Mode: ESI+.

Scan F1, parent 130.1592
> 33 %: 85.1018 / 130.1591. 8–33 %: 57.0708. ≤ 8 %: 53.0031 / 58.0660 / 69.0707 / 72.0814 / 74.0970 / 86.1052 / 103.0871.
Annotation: Composition C8H20N+; not identified further. Class: Organonitrogen compounds. (p = 0.97). Retention time: 234 s.
Fragment ions: 57.0708 = C4H9+ (loss of C4H11N); 58.0660 = C3H8N+ (loss of C5H12); 72.0814 = C4H10N+ (loss of C4H10); 74.0970 = C4H12N+ (loss of C4H8); 85.1018 = C6H13+ (loss of C2H7N); 130.1591 = C8H20N+ (precursor)

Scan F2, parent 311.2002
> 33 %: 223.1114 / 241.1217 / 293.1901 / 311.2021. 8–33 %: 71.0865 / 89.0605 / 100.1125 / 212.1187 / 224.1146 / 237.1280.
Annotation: [M+H]+ of C21H26O2: Cannabinol, CCCCCc1cc(O)c2c(c1)OC(C)(C)c1ccc(C)cc1-2, or an isomer much like it. Class: Benzopyrans. (p = 0.96). Retention time: 234 s.
Fragment ions: 71.0865 = C5H11+; 212.1187 = C15H16O+•; 223.1114 = C16H15O+ (loss of C5H12O); 237.1280 = C17H17O+ (loss of C4H10O); 241.1217 = C16H17O2+ (loss of C5H10); 293.1901 = C21H25O+ (loss of H2O); 311.2021 = C21H27O2+ (precursor)
Chance of each structure for C21H26O2 [M+H]+: Cannabinol, CCCCCc1cc(O)c2c(c1)OC(C)(C)c1ccc(C)cc1-2 0.36; Cannabinodiol, C=C(C)c1ccc(C)cc1-c1c(O)cc(CCCCC)cc1O 0.05; 6,6,10-trimethyl-3-pentylbenzo[c]chromen-1-ol, CCCCCc1cc(O)c2c(c1)OC(C)(C)c1cccc(C)c1-2 0.04; something else 0.55

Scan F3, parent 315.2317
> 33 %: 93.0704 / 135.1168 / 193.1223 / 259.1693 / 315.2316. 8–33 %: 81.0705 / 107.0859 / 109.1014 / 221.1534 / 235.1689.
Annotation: C21H31O2+; most likely C21H30O2 as [M+H]+. No structure assigned. (p = 0.95). Retention time: 234 s.
Fragment ions: 81.0705 = C6H9+; 93.0704 = C7H9+; 107.0859 = C8H11+; 109.1014 = C8H13+; 135.1168 = C10H15+; 193.1223 = C12H17O2+; 221.1534 = C14H21O2+ (loss of C7H10); 235.1689 = C15H23O2+ (loss of C6H8); 259.1693 = C17H23O2+ (loss of C4H8); 315.2316 = C21H31O2+ (precursor)
Chance of each structure for C21H30O2 [M+H]+: delta9-Tetrahydrocannabinol, CCCCCc1cc(O)c2c(c1)OC(C)(C)C1CCC(C)=CC21 0.21; Cannabidiol, C=C(C)C1CCC(C)=CC1c1c(O)cc(CCCCC)cc1O 0.19; Isotetrahydrocannabinol, C=C(C)C1CCC2(C)CC1c1c(O)cc(CCCCC)cc1O2 0.04; C=C(C)C1CCC=C(C)C1c1c(O)cc(CCCCC)cc1O 0.04; CC=CC1CCC(C)=CC1c1c(O)cc(CCCCC)cc1O 0.04; something else 0.48

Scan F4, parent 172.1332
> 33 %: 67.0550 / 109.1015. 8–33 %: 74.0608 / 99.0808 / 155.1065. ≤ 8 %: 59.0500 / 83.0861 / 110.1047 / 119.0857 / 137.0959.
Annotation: Composition C9H18NO2+; not identified further. (p = 1.00). Retention time: 236 s.
Fragment ions: 59.0500 = C3H7O+; 67.0550 = C5H7+; 83.0861 = C6H11+ (loss of C3H7NO2); 99.0808 = C6H11O+ (loss of C3H7NO); 109.1015 = C8H13+ (loss of CH5NO2); 119.0857 = C9H11+ (loss of 2 H2O + NH3); 137.0959 = C9H13O+ (loss of H2O + NH3); 155.1065 = C9H15O2+ (loss of NH3)

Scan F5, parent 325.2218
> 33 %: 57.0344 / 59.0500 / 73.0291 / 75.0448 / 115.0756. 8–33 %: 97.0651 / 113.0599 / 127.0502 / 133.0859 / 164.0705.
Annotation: C15H33O7+; most likely C15H32O7 as [M+H]+. No structure assigned. (p = 0.91). Retention time: 236 s.
Fragment ions: 57.0344 = C3H5O+; 59.0500 = C3H7O+; 73.0291 = C3H5O2+; 75.0448 = C3H7O2+; 97.0651 = C6H9O+; 113.0599 = C6H9O2+; 115.0756 = C6H11O2+; 133.0859 = C6H13O3+
Chance of each structure for C15H32O7 [M+H]+: CC(O)COCC(COCC(C)OCC(C)O)OCC(C)O 0.12; CC(O)COC(C)COCC(O)COC(C)COC(C)CO 0.05; something else 0.83

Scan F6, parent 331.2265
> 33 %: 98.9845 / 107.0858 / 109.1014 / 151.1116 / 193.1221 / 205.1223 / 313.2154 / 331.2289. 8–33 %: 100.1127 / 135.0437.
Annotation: C21H31O3+; most likely C21H30O3 as [M+H]+. No structure assigned. (p = 0.92). Retention time: 236 s.
Fragment ions: 107.0858 = C8H11+; 109.1014 = C8H13+; 135.0437 = C8H7O2+; 151.1116 = C10H15O+; 193.1221 = C12H17O2+; 205.1223 = C13H17O2+; 313.2154 = C21H29O2+ (loss of H2O); 331.2289 = C21H31O3+ (precursor)

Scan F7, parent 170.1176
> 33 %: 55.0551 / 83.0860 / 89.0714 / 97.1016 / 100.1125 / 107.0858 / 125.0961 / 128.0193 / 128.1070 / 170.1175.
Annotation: Composition C9H16NO2+; not identified further. (p = 0.99). Retention time: 237 s.
Fragment ions: 55.0551 = C4H7+; 83.0860 = C6H11+ (loss of C3H5NO2); 97.1016 = C7H13+ (loss of C2H3NO2); 100.1125 = C6H14N+ (loss of C3H2O2); 107.0858 = C8H11+ (loss of CH5NO2); 125.0961 = C8H13O+ (loss of CH3NO); 128.1070 = C7H14NO+ (loss of C2H2O); 170.1175 = C9H16NO2+ (precursor)

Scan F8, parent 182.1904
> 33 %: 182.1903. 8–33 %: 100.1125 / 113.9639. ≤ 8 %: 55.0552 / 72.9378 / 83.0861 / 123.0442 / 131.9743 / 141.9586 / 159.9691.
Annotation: Composition C12H24N+; not identified further. Class: Organonitrogen compounds. (p = 1.00). Retention time: 237 s.
Fragment ions: 55.0552 = C4H7+; 83.0861 = C6H11+ (loss of C6H13N); 100.1125 = C6H14N+ (loss of C6H10); 182.1903 = C12H24N+ (precursor)

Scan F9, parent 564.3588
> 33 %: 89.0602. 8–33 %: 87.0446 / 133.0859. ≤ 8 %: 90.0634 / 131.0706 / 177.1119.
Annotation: dodecaethylene glycol, OCCOCCOCCOCCOCCOCCOCCOCCOCCOCCOCCOCCO; C24H50O13, [M+NH4]+. No standard was run. Class: Organooxygen compounds. (p = 0.96). Retention time: 238 s.
Fragment ions: 87.0446 = C4H7O2+; 89.0602 = C4H9O2+ (*CCOCCO); 133.0859 = C6H13O3+ (*CCOCCOCCO)
Chance of each structure for C24H50O13 [M+NH4]+: dodecaethylene glycol, OCCOCCOCCOCCOCCOCCOCCOCCOCCOCCOCCOCCO 0.96; something else 0.04

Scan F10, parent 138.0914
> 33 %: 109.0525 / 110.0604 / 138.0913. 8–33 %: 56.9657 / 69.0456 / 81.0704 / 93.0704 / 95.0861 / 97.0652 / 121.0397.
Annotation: Composition C8H12NO+; not identified further. (p = 1.00). Retention time: 238 s.
Fragment ions: 81.0704 = C6H9+ (loss of C2H3NO); 93.0704 = C7H9+ (loss of CH3NO); 95.0861 = C7H11+ (loss of HNCO); 97.0652 = C6H9O+ (loss of C2H3N); 109.0525 = C6H7NO+•; 110.0604 = C6H8NO+ (loss of C2H4); 138.0913 = C8H12NO+ (precursor)

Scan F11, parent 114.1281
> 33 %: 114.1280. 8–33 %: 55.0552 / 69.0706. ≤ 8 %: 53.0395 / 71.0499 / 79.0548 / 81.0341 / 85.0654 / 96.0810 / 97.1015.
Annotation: C7H16N+; most likely C7H15N as [M+H]+. No structure assigned. (p = 0.94). Retention time: 239 s.
Fragment ions: 53.0395 = C4H5+ (loss of C3H11N); 55.0552 = C4H7+ (loss of C3H9N); 69.0706 = C5H9+ (loss of C2H7N); 97.1015 = C7H13+ (loss of NH3); 114.1280 = C7H16N+ (precursor)

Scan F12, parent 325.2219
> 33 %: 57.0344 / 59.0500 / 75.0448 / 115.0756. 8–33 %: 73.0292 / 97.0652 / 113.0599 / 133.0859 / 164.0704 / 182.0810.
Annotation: C15H33O7+; most likely C15H32O7 as [M+H]+. No structure assigned. (p = 0.97). Retention time: 240 s.
Fragment ions: 57.0344 = C3H5O+; 59.0500 = C3H7O+; 73.0292 = C3H5O2+; 75.0448 = C3H7O2+; 97.0652 = C6H9O+; 113.0599 = C6H9O2+; 115.0756 = C6H11O2+; 133.0859 = C6H13O3+
Chance of each structure for C15H32O7 [M+H]+: CC(O)COCC(COCC(C)OCC(C)O)OCC(C)O 0.24; something else 0.76

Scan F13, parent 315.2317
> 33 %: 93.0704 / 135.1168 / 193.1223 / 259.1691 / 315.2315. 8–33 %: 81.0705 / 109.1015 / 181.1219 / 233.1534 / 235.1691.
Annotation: C21H31O2+; most likely C21H30O2 as [M+H]+. No structure assigned. (p = 0.95). Retention time: 241 s.
Fragment ions: 81.0705 = C6H9+; 93.0704 = C7H9+; 109.1015 = C8H13+; 135.1168 = C10H15+; 181.1219 = C11H17O2+; 193.1223 = C12H17O2+; 233.1534 = C15H21O2+ (loss of C6H10); 235.1691 = C15H23O2+ (loss of C6H8); 259.1691 = C17H23O2+ (loss of C4H8); 315.2315 = C21H31O2+ (precursor)
Chance of each structure for C21H30O2 [M+H]+: delta9-Tetrahydrocannabinol, CCCCCc1cc(O)c2c(c1)OC(C)(C)C1CCC(C)=CC21 0.21; Cannabidiol, C=C(C)C1CCC(C)=CC1c1c(O)cc(CCCCC)cc1O 0.19; Isotetrahydrocannabinol, C=C(C)C1CCC2(C)CC1c1c(O)cc(CCCCC)cc1O2 0.04; C=C(C)C1CCC=C(C)C1c1c(O)cc(CCCCC)cc1O 0.04; CC=CC1CCC(C)=CC1c1c(O)cc(CCCCC)cc1O 0.04; something else 0.48

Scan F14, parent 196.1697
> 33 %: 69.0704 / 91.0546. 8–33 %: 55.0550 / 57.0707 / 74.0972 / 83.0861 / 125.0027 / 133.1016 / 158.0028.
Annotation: Composition C12H22NO+; not identified further. (p = 0.99). Retention time: 241 s.
Fragment ions: 55.0550 = C4H7+; 57.0707 = C4H9+; 69.0704 = C5H9+; 74.0972 = C4H12N+; 83.0861 = C6H11+; 91.0546 = C7H7+; 133.1016 = C10H13+ (loss of C2H9NO)

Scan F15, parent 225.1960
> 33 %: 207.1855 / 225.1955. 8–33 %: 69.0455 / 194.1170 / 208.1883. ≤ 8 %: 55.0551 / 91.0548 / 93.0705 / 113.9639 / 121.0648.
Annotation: C13H25N2O+; most likely C13H24N2O as [M+H]+. No structure assigned. (p = 0.91). Retention time: 241 s.
Fragment ions: 55.0551 = C4H7+; 69.0455 = C3H5N2+; 91.0548 = C7H7+; 93.0705 = C7H9+; 121.0648 = C8H9O+; 207.1855 = C13H23N2+ (loss of H2O); 225.1955 = C13H25N2O+ (precursor)
Chance of each structure for C13H24N2O [M+H]+: 1-(1H-imidazol-2-yl)decan-1-ol, CCCCCCCCCC(O)c1ncc[nH]1 0.36; 1-(1H-imidazol-2-yl)decan-2-ol, CCCCCCCCC(O)Cc1ncc[nH]1 0.12; CCCCCCCCCC(O)c1cnc[nH]1 (in silico) 0.04; something else 0.48

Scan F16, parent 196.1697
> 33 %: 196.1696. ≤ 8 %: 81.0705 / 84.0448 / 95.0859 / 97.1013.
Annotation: Composition C12H22NO+; not identified further. (p = 1.00). Retention time: 243 s.
Fragment ions: 81.0705 = C6H9+; 84.0448 = C4H6NO+; 95.0859 = C7H11+; 97.1013 = C7H13+ (loss of C5H9NO); 196.1696 = C12H22NO+ (precursor)

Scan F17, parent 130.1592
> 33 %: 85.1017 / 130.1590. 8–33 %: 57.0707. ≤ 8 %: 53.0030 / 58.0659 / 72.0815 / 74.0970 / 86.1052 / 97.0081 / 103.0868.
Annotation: Composition C8H20N+; not identified further. Class: Organonitrogen compounds. (p = 0.97). Retention time: 243 s.
Fragment ions: 57.0707 = C4H9+ (loss of C4H11N); 58.0659 = C3H8N+ (loss of C5H12); 72.0815 = C4H10N+ (loss of C4H10); 74.0970 = C4H12N+ (loss of C4H8); 85.1017 = C6H13+ (loss of C2H7N); 130.1590 = C8H20N+ (precursor)

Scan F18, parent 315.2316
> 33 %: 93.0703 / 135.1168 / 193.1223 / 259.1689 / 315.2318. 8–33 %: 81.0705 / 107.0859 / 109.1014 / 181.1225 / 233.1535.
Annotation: C21H31O2+; most likely C21H30O2 as [M+H]+. No structure assigned. (p = 0.95). Retention time: 244 s.
Fragment ions: 81.0705 = C6H9+; 93.0703 = C7H9+; 107.0859 = C8H11+; 109.1014 = C8H13+; 135.1168 = C10H15+; 181.1225 = C11H17O2+; 193.1223 = C12H17O2+; 233.1535 = C15H21O2+ (loss of C6H10); 259.1689 = C17H23O2+ (loss of C4H8); 315.2318 = C21H31O2+ (precursor)
Chance of each structure for C21H30O2 [M+H]+: delta9-Tetrahydrocannabinol, CCCCCc1cc(O)c2c(c1)OC(C)(C)C1CCC(C)=CC21 0.21; Cannabidiol, C=C(C)C1CCC(C)=CC1c1c(O)cc(CCCCC)cc1O 0.19; Isotetrahydrocannabinol, C=C(C)C1CCC2(C)CC1c1c(O)cc(CCCCC)cc1O2 0.04; C=C(C)C1CCC=C(C)C1c1c(O)cc(CCCCC)cc1O 0.04; CC=CC1CCC(C)=CC1c1c(O)cc(CCCCC)cc1O 0.04; something else 0.48

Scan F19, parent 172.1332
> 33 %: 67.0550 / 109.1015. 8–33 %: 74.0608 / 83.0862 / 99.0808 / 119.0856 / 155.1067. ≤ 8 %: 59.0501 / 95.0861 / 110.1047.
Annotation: Composition C9H18NO2+; not identified further. (p = 1.00). Retention time: 245 s.
Fragment ions: 59.0501 = C3H7O+; 67.0550 = C5H7+; 83.0862 = C6H11+ (loss of C3H7NO2); 95.0861 = C7H11+ (loss of C2H7NO2); 99.0808 = C6H11O+ (loss of C3H7NO); 109.1015 = C8H13+ (loss of CH5NO2); 119.0856 = C9H11+ (loss of 2 H2O + NH3); 155.1067 = C9H15O2+ (loss of NH3)

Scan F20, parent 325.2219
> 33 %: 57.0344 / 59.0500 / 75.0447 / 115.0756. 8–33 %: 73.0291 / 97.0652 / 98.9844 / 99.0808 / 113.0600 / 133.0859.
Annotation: C15H33O7+; most likely C15H32O7 as [M+H]+. No structure assigned. (p = 0.92). Retention time: 245 s.
Fragment ions: 57.0344 = C3H5O+; 59.0500 = C3H7O+; 73.0291 = C3H5O2+; 75.0447 = C3H7O2+; 97.0652 = C6H9O+; 99.0808 = C6H11O+; 113.0600 = C6H9O2+; 115.0756 = C6H11O2+; 133.0859 = C6H13O3+
Chance of each structure for C15H32O7 [M+H]+: CC(O)COCC(COCC(C)OCC(C)O)OCC(C)O 0.12; CC(O)COC(C)COCC(O)COC(C)COC(C)CO 0.05; something else 0.83

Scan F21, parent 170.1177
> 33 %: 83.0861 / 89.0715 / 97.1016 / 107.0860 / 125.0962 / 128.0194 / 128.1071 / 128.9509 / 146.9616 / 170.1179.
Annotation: Composition C9H16NO2+; not identified further. (p = 0.99). Retention time: 247 s.
Fragment ions: 83.0861 = C6H11+ (loss of C3H5NO2); 97.1016 = C7H13+ (loss of C2H3NO2); 107.0860 = C8H11+ (loss of CH5NO2); 125.0962 = C8H13O+ (loss of CH3NO); 128.1071 = C7H14NO+ (loss of C2H2O); 170.1179 = C9H16NO2+ (precursor)

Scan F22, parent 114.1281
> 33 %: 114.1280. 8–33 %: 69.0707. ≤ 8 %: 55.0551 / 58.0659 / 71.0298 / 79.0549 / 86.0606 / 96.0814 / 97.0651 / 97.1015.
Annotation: Composition C7H16N+; not identified further. (p = 1.00). Retention time: 248 s.
Fragment ions: 55.0551 = C4H7+ (loss of C3H9N); 58.0659 = C3H8N+ (loss of C4H8); 69.0707 = C5H9+ (loss of C2H7N); 97.1015 = C7H13+ (loss of NH3); 114.1280 = C7H16N+ (precursor)

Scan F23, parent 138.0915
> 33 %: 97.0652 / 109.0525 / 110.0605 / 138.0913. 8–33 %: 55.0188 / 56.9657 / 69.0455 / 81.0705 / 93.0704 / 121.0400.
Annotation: Composition C8H12NO+; not identified further. (p = 1.00). Retention time: 248 s.
Fragment ions: 55.0188 = C3H3O+ (loss of C5H9N); 81.0705 = C6H9+ (loss of C2H3NO); 93.0704 = C7H9+ (loss of CH3NO); 97.0652 = C6H9O+ (loss of C2H3N); 109.0525 = C6H7NO+•; 110.0605 = C6H8NO+ (loss of C2H4); 138.0913 = C8H12NO+ (precursor)

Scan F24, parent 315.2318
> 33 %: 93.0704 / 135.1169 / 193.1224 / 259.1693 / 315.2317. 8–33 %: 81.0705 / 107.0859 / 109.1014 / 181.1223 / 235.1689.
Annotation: C21H31O2+; most likely C21H30O2 as [M+H]+. No structure assigned. (p = 0.95). Retention time: 250 s.
Fragment ions: 81.0705 = C6H9+; 93.0704 = C7H9+; 107.0859 = C8H11+; 109.1014 = C8H13+; 135.1169 = C10H15+; 181.1223 = C11H17O2+; 193.1224 = C12H17O2+; 235.1689 = C15H23O2+ (loss of C6H8); 259.1693 = C17H23O2+ (loss of C4H8); 315.2317 = C21H31O2+ (precursor)
Chance of each structure for C21H30O2 [M+H]+: delta9-Tetrahydrocannabinol, CCCCCc1cc(O)c2c(c1)OC(C)(C)C1CCC(C)=CC21 0.21; Cannabidiol, C=C(C)C1CCC(C)=CC1c1c(O)cc(CCCCC)cc1O 0.19; Isotetrahydrocannabinol, C=C(C)C1CCC2(C)CC1c1c(O)cc(CCCCC)cc1O2 0.04; C=C(C)C1CCC=C(C)C1c1c(O)cc(CCCCC)cc1O 0.04; CC=CC1CCC(C)=CC1c1c(O)cc(CCCCC)cc1O 0.04; something else 0.48

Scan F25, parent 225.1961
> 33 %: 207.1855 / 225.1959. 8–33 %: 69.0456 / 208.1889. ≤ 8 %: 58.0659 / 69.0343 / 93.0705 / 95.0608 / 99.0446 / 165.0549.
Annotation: C13H25N2O+; most likely C13H24N2O as [M+H]+. No structure assigned. (p = 0.93). Retention time: 251 s.
Fragment ions: 69.0343 = C4H5O+; 69.0456 = C3H5N2+; 93.0705 = C7H9+; 95.0608 = C5H7N2+; 207.1855 = C13H23N2+ (loss of H2O); 225.1959 = C13H25N2O+ (precursor)
Chance of each structure for C13H24N2O [M+H]+: 1-(1H-imidazol-2-yl)decan-1-ol, CCCCCCCCCC(O)c1ncc[nH]1 0.36; 1-(1H-imidazol-2-yl)decan-2-ol, CCCCCCCCC(O)Cc1ncc[nH]1 0.12; CCCCCCCCCC(O)c1cnc[nH]1 (in silico) 0.04; something else 0.48

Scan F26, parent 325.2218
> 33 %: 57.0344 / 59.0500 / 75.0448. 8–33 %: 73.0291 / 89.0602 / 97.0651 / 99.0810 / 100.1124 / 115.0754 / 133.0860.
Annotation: C15H33O7+; most likely C15H32O7 as [M+H]+. No structure assigned. (p = 0.91). Retention time: 252 s.
Fragment ions: 57.0344 = C3H5O+; 59.0500 = C3H7O+; 73.0291 = C3H5O2+; 75.0448 = C3H7O2+; 89.0602 = C4H9O2+; 97.0651 = C6H9O+; 99.0810 = C6H11O+; 115.0754 = C6H11O2+; 133.0860 = C6H13O3+
Chance of each structure for C15H32O7 [M+H]+: CC(O)COCC(COCC(C)OCC(C)O)OCC(C)O 0.12; CC(O)COC(C)COCC(O)COC(C)COC(C)CO 0.05; something else 0.83

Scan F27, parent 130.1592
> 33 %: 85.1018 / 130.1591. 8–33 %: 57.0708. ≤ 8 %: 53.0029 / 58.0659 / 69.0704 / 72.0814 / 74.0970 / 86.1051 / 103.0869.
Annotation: Composition C8H20N+; not identified further. Class: Organonitrogen compounds. (p = 0.97). Retention time: 252 s.
Fragment ions: 57.0708 = C4H9+ (loss of C4H11N); 58.0659 = C3H8N+ (loss of C5H12); 69.0704 = C5H9+ (loss of C3H11N); 72.0814 = C4H10N+ (loss of C4H10); 74.0970 = C4H12N+ (loss of C4H8); 85.1018 = C6H13+ (loss of C2H7N); 130.1591 = C8H20N+ (precursor)

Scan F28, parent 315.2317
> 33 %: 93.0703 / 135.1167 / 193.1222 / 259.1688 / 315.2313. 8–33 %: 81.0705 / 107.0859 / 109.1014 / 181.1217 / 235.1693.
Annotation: C21H31O2+; most likely C21H30O2 as [M+H]+. No structure assigned. (p = 0.95). Retention time: 253 s.
Fragment ions: 81.0705 = C6H9+; 93.0703 = C7H9+; 107.0859 = C8H11+; 109.1014 = C8H13+; 135.1167 = C10H15+; 181.1217 = C11H17O2+; 193.1222 = C12H17O2+; 235.1693 = C15H23O2+ (loss of C6H8); 259.1688 = C17H23O2+ (loss of C4H8); 315.2313 = C21H31O2+ (precursor)
Chance of each structure for C21H30O2 [M+H]+: delta9-Tetrahydrocannabinol, CCCCCc1cc(O)c2c(c1)OC(C)(C)C1CCC(C)=CC21 0.21; Cannabidiol, C=C(C)C1CCC(C)=CC1c1c(O)cc(CCCCC)cc1O 0.19; Isotetrahydrocannabinol, C=C(C)C1CCC2(C)CC1c1c(O)cc(CCCCC)cc1O2 0.04; C=C(C)C1CCC=C(C)C1c1c(O)cc(CCCCC)cc1O 0.04; CC=CC1CCC(C)=CC1c1c(O)cc(CCCCC)cc1O 0.04; something else 0.48

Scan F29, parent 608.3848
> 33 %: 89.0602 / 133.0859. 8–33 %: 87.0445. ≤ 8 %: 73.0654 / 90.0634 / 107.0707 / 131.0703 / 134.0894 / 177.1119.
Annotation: Tentative: HO-PEG13-OH (C26H54O14, [M+NH4]+), OCCOCCOCCOCCOCCOCCOCCOCCOCCOCCOCCOCCOCCO, or a close isomer. Retention time: 253 s.
Fragment ions: 73.0654 = C4H9O+; 87.0445 = C4H7O2+; 89.0602 = C4H9O2+; 133.0859 = C6H13O3+; 177.1119 = C8H17O4+

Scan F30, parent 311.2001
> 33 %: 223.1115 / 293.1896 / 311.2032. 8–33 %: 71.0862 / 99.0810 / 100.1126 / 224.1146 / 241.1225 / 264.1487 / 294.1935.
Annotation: No annotation. Retention time: 254 s.

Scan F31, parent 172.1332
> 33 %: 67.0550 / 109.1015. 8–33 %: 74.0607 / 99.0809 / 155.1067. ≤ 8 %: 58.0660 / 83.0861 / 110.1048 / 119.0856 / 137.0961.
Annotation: Composition C9H18NO2+; not identified further. (p = 1.00). Retention time: 254 s.
Fragment ions: 67.0550 = C5H7+; 83.0861 = C6H11+ (loss of C3H7NO2); 99.0809 = C6H11O+ (loss of C3H7NO); 109.1015 = C8H13+ (loss of CH5NO2); 119.0856 = C9H11+ (loss of 2 H2O + NH3); 137.0961 = C9H13O+ (loss of H2O + NH3); 155.1067 = C9H15O2+ (loss of NH3)

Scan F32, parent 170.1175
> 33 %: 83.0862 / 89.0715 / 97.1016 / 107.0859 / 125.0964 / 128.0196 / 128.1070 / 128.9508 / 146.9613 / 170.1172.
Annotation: Composition C9H16NO2+; not identified further. (p = 0.99). Retention time: 258 s.
Fragment ions: 83.0862 = C6H11+ (loss of C3H5NO2); 97.1016 = C7H13+ (loss of C2H3NO2); 107.0859 = C8H11+ (loss of CH5NO2); 125.0964 = C8H13O+ (loss of CH3NO); 128.1070 = C7H14NO+ (loss of C2H2O); 170.1172 = C9H16NO2+ (precursor)

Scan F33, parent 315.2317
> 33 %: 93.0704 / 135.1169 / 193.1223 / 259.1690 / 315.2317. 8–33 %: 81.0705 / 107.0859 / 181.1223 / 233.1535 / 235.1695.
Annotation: C21H31O2+; most likely C21H30O2 as [M+H]+. No structure assigned. (p = 0.95). Retention time: 260 s.
Fragment ions: 81.0705 = C6H9+; 93.0704 = C7H9+; 107.0859 = C8H11+; 135.1169 = C10H15+; 181.1223 = C11H17O2+; 193.1223 = C12H17O2+; 233.1535 = C15H21O2+ (loss of C6H10); 235.1695 = C15H23O2+ (loss of C6H8); 259.1690 = C17H23O2+ (loss of C4H8); 315.2317 = C21H31O2+ (precursor)
Chance of each structure for C21H30O2 [M+H]+: delta9-Tetrahydrocannabinol, CCCCCc1cc(O)c2c(c1)OC(C)(C)C1CCC(C)=CC21 0.21; Cannabidiol, C=C(C)C1CCC(C)=CC1c1c(O)cc(CCCCC)cc1O 0.19; Isotetrahydrocannabinol, C=C(C)C1CCC2(C)CC1c1c(O)cc(CCCCC)cc1O2 0.04; C=C(C)C1CCC=C(C)C1c1c(O)cc(CCCCC)cc1O 0.04; CC=CC1CCC(C)=CC1c1c(O)cc(CCCCC)cc1O 0.04; something else 0.48

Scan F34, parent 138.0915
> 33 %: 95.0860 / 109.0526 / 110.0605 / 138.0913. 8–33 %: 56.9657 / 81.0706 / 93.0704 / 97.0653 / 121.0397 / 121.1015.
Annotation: C8H12NO+; most likely C8H11NO as [M+H]+. No structure assigned. (p = 0.91). Retention time: 260 s.
Fragment ions: 81.0706 = C6H9+ (loss of C2H3NO); 93.0704 = C7H9+ (loss of CH3NO); 95.0860 = C7H11+ (loss of HNCO); 97.0653 = C6H9O+ (loss of C2H3N); 109.0526 = C6H7NO+•; 110.0605 = C6H8NO+ (loss of C2H4); 138.0913 = C8H12NO+ (precursor)
Chance of each structure for C8H11NO [M+H]+: 4-(ethylamino)phenol, CCNc1ccc(O)cc1 0.15; something else 0.85

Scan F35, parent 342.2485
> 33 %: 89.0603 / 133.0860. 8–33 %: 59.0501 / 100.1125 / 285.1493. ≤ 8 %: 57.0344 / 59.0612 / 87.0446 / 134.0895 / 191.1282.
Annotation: Composition C15H36NO7+; not identified further. This ion alone may not settle the call. (p = 0.94). Retention time: 260 s.
Fragment ions: 57.0344 = C3H5O+; 59.0501 = C3H7O+; 87.0446 = C4H7O2+; 89.0603 = C4H9O2+; 133.0860 = C6H13O3+

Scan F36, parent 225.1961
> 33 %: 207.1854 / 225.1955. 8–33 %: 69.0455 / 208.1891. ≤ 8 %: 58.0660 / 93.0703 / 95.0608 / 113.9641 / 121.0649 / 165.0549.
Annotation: C13H25N2O+; most likely C13H24N2O as [M+H]+. No structure assigned. (p = 0.93). Retention time: 261 s.
Fragment ions: 58.0660 = C3H8N+; 69.0455 = C3H5N2+; 93.0703 = C7H9+; 95.0608 = C5H7N2+; 121.0649 = C8H9O+; 207.1854 = C13H23N2+ (loss of H2O); 225.1955 = C13H25N2O+ (precursor)
Chance of each structure for C13H24N2O [M+H]+: 1-(1H-imidazol-2-yl)decan-1-ol, CCCCCCCCCC(O)c1ncc[nH]1 0.36; 1-(1H-imidazol-2-yl)decan-2-ol, CCCCCCCCC(O)Cc1ncc[nH]1 0.12; CCCCCCCCCC(O)c1cnc[nH]1 (in silico) 0.04; something else 0.48

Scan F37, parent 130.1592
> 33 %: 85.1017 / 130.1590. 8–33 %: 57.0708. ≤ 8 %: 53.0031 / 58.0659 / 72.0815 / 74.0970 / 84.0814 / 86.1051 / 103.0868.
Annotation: Composition C8H20N+; not identified further. Class: Organonitrogen compounds. (p = 0.97). Retention time: 262 s.
Fragment ions: 57.0708 = C4H9+ (loss of C4H11N); 58.0659 = C3H8N+ (loss of C5H12); 72.0815 = C4H10N+ (loss of C4H10); 74.0970 = C4H12N+ (loss of C4H8); 85.1017 = C6H13+ (loss of C2H7N); 130.1590 = C8H20N+ (precursor)

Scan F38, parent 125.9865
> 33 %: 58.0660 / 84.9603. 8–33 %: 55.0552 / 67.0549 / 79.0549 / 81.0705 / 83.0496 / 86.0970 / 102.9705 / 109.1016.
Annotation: No annotation. Retention time: 262 s.

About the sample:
Source given for the study: Water
Preparation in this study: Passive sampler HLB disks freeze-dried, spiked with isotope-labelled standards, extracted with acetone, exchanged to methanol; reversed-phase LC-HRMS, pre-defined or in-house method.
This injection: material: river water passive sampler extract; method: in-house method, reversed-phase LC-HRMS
